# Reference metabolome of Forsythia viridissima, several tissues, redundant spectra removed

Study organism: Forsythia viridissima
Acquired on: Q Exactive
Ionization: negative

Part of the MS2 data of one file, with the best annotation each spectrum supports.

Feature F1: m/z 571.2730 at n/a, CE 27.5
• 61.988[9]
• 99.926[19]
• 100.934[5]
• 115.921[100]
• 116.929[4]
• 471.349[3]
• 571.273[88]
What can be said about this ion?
Not annotated.

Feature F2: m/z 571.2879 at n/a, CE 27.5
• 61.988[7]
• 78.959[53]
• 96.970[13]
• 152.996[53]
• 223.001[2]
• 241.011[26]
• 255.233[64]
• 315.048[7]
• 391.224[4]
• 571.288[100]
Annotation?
Assigned ions: 255.233 C16H31O2-, 78.959 O3P-. [M-H]- of LPI 16:0, C25H49O12P (rule-based lipid annotation).

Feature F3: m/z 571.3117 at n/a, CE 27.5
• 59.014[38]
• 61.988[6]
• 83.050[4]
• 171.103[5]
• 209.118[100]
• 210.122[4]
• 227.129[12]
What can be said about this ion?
The ion is C29H47O11-.

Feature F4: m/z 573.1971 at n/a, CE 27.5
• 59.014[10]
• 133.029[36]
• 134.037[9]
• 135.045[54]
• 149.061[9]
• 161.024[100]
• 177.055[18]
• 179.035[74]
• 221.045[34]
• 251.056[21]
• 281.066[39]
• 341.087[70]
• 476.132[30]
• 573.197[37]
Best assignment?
Fragments: 179.035 C9H7O4-, 161.024 C9H5O3-. Ion C29H33O12-, likely [M-H]- of C29H34O12; structure open. Class: Cinnamic acids and derivatives.

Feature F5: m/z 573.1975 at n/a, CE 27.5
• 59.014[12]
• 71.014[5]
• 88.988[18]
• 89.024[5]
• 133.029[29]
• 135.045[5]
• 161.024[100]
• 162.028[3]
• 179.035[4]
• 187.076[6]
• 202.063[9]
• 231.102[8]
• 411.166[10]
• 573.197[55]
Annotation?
Fragment formulas: 161.024 C9H5O3-, 133.029 C8H5O2-, 88.988 C2HO4-. Ion C29H33O12-, likely [M-H]- of C29H34O12; structure open.

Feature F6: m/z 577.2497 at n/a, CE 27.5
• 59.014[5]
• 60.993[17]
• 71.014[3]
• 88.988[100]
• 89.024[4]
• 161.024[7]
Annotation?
Peaks explained: 88.988 C2HO4-, 60.993 CHO3-. Formula only (level 4): ion C26H41O14-; adduct uncertain.

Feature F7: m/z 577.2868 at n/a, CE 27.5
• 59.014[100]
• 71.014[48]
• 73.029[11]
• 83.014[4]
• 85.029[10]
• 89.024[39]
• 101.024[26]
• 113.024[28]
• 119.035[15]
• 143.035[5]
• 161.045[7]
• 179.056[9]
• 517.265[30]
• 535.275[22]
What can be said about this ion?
The ion is C27H45O13-. Class: Prenol lipids.

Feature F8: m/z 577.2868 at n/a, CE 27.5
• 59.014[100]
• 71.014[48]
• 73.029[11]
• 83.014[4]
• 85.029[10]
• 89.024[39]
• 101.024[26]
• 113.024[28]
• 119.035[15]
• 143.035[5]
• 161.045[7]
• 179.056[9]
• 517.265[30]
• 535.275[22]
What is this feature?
The ion is C27H45O13-.

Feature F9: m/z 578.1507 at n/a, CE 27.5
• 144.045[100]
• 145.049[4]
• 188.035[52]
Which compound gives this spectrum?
Unassigned.

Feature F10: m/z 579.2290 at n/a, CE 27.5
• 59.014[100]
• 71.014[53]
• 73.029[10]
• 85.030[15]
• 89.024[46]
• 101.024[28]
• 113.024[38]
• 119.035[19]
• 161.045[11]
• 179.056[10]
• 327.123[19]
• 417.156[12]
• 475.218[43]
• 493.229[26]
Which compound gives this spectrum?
Fragments: 113.024 C5H5O3-, 89.024 C3H5O3-, 71.014 C3H3O2-, 59.014 C2H3O2-. Ion C25H39O15-, likely [M-H]- of C25H40O15; structure open.

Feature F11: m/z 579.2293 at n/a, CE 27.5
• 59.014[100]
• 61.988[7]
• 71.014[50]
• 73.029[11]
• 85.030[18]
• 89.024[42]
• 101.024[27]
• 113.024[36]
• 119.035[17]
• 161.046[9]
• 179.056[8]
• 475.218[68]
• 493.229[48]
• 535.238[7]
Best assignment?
Fragments: 493.229 C22H37O12-, 475.218 C22H35O11-, 113.024 C5H5O3-, 89.024 C3H5O3-, 71.014 C3H3O2-, 59.014 C2H3O2-. Ion C25H39O15-, likely [M-H]- of C25H40O15; structure open.

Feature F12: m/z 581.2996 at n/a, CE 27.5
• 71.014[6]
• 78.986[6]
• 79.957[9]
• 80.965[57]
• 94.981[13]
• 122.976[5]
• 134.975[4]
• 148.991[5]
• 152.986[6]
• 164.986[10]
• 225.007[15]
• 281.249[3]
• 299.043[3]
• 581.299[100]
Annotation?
Fragment formulas: 225.007 C6H9O7S-, 94.981 CH3O3S-, 80.965 HO3S-. Ion C27H49O11S-, likely [M-H]- of C27H50O11S; structure open.

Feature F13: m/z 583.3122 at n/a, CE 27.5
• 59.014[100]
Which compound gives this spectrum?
The ion is C30H47O11-.

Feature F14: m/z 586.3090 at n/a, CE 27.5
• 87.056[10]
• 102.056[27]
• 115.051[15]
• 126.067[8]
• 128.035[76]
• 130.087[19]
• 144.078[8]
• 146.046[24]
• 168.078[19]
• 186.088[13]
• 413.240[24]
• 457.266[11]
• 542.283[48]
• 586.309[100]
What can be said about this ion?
Ion C26H44N5O10-, likely [M-H]- of C26H45N5O10; structure open.

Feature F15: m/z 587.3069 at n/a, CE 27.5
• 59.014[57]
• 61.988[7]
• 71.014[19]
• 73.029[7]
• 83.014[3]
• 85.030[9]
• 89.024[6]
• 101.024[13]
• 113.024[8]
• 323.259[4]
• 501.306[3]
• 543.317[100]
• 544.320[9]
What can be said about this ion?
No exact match. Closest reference: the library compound, C=C1C(OC2OC(CO)C(O)C(O)C2O)CC2C(C)(C)C(O)CCC2(C)C1CCC(C)=CCOC(=O)CC(=O)O ([M-H]- 569.2967), shifted by +18.0106 (+H2O). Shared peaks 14, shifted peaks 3. Ion formula C29H47O12-. Probably water added: a hydrated form, or a less dehydrated ion of the same compound; the site is not known. The scaffold is a hypothesis.

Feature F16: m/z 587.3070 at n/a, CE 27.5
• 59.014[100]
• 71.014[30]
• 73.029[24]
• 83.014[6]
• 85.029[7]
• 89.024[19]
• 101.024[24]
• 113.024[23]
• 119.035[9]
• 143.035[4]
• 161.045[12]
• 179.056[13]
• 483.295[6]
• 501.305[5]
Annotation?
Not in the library, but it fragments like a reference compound (C=C1C(OC2OC(CO)C(O)C(O)C2O)CC2C(C)(C)C(O)CCC2(C)C1CCC(C)=CCOC(=O)CC(=O)O) offset by +18.0106 = +H2O. (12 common, 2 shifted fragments) Ion formula C29H47O12-. Reads as water added: a hydrated form, or a less dehydrated ion of the same compound. The scaffold is a hypothesis.

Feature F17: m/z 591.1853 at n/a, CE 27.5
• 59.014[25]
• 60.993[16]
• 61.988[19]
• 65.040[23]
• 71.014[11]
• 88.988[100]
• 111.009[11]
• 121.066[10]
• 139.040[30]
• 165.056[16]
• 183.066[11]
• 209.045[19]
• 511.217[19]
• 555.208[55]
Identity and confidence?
The ion is C26H36ClO13-.

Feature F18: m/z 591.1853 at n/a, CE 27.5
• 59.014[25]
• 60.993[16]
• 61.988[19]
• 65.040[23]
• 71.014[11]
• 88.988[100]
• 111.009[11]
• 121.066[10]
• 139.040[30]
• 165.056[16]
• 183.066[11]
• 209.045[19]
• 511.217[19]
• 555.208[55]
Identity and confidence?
The ion is C26H36ClO13-.

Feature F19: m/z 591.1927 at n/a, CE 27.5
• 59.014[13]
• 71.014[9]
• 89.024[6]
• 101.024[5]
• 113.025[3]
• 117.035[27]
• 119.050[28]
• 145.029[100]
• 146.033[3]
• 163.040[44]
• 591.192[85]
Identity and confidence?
Ion C25H35O16-, likely [M-H]- of C25H36O16; structure open.
Structure candidates for C25H36O16 [M-H]-, most likely first: O=C(C=Cc1ccc(O)cc1)OCC1OC(OCC(O)C(O)COC2OC(CO)C(O)C(O)C2O)C(O)C(O)C1O (in silico) (7%); O=C(C=Cc1ccc(O)cc1)OCC1OC(OCC(O)C(O)CO)C(O)C(OC2OC(CO)C(O)C(O)C2O)C1O (in silico) (5%); O=C(C=Cc1ccc(O)cc1)OCC1OC(OCC(OC2OC(CO)C(O)C(O)C2O)C(O)CO)C(O)C(O)C1O (in silico) (4%); not listed (84%)

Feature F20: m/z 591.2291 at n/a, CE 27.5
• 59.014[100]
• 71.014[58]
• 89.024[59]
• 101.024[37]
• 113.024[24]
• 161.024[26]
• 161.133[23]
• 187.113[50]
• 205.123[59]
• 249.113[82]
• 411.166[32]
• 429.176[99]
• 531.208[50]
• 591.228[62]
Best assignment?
Fragments: 249.113 C14H17O4-, 205.123 C13H17O2-, 89.024 C3H5O3-, 59.014 C2H3O2-. The ion is C26H39O15-.

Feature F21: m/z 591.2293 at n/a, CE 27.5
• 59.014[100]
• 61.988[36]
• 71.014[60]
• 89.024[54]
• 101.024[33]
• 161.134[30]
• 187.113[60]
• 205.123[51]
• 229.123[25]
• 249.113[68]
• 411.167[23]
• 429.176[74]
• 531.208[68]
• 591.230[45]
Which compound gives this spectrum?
Peaks explained: 249.113 C14H17O4-, 59.014 C2H3O2-. The ion is C26H39O15-.

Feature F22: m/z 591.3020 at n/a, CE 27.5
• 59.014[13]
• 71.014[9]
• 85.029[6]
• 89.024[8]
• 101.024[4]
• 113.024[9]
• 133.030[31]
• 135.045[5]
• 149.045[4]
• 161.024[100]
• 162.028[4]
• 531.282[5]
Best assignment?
Ion formula probably C28H47O13-.

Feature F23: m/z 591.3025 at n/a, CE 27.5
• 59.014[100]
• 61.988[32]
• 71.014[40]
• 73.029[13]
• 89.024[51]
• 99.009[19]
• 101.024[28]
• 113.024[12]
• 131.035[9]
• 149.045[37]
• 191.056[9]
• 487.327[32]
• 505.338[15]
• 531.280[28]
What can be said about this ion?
Assigned ions: 89.024 C3H5O3-, 59.014 C2H3O2-. The ion is C28H47O13-.

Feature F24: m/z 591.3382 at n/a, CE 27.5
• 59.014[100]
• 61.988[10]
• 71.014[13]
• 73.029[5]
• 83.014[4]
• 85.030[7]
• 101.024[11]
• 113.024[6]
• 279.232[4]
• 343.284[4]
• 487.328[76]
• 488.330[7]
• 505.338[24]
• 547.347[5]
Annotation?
The ion is C29H51O12-.

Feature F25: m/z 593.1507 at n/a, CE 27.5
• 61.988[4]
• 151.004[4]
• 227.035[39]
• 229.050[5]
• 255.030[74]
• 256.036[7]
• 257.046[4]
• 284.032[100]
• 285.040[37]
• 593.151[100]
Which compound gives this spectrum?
Putatively kaempferol-3-O-rutinoside (C27H30O15, [M-H]-): CC1OC(OCC2OC(Oc3c(-c4ccc(O)cc4)oc4cc(O)cc(O)c4c3=O)C(O)C(O)C2O)C(O)C(O)C1O The spectrum does not separate it from Kaempferol-3-O-glucosyl(1-2)rhamnoside (CC1OC(Oc2c(-c3ccc(O)cc3)oc3cc(O)cc(O)c3c2=O)C(OC2OC(CO)C(O)C(O)C2O)C(O)C1O).

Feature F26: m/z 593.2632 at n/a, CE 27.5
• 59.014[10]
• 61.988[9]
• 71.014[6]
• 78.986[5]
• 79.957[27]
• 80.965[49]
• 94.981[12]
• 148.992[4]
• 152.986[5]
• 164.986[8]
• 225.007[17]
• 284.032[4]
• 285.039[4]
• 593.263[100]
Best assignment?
Fragments: 225.007 C6H9O7S-, 94.981 CH3O3S-, 80.965 HO3S-. The ion is C27H45O12S-.

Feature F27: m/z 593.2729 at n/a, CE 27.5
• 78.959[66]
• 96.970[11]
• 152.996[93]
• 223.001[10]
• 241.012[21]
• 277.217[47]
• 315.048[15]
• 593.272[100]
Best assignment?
Fragments: 152.996 C3H6O5P-, 78.959 O3P-. Fragments are those of a lysophosphatidylinositol. Mass fits LPI 18:3, C27H47O12P, as [M-H]-.

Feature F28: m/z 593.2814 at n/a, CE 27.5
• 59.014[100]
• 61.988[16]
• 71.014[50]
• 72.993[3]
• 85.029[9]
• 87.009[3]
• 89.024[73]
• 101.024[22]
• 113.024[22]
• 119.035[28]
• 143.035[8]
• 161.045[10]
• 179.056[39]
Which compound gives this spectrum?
The ion is C27H45O14-.

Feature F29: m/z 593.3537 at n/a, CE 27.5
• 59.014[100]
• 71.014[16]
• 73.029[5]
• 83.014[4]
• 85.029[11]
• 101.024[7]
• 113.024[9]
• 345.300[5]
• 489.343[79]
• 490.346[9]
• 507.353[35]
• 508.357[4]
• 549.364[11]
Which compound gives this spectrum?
Ion C29H53O12-, likely [M-H]- of C29H54O12; structure open.

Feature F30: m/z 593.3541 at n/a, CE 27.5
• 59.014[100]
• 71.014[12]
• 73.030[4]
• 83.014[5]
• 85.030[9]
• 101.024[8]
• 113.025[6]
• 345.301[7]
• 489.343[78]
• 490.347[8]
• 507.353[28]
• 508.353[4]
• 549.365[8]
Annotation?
Fragment formulas: 489.343 C26H49O8-, 59.014 C2H3O2-. Ion C29H53O12-, likely [M-H]- of C29H54O12; structure open.

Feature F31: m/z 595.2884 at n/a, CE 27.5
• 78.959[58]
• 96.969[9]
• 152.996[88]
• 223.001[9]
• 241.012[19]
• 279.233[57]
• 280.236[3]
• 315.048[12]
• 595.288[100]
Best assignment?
[M-H]- of LPI 18:2, C27H49O12P (rule-based lipid annotation).

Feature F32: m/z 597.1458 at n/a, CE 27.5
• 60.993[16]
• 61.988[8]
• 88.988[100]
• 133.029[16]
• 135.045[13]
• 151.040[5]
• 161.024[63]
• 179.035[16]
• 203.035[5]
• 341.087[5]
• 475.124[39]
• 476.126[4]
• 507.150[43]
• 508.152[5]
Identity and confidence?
The ion is C26H29O16-.

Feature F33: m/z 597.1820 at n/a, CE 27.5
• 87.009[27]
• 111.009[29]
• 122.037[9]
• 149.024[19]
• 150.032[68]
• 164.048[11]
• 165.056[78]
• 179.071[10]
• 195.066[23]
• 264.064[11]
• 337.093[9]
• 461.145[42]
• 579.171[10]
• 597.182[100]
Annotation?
Fragment formulas: 461.145 C23H25O10-, 165.056 C9H9O3-. The ion is C27H33O15-.
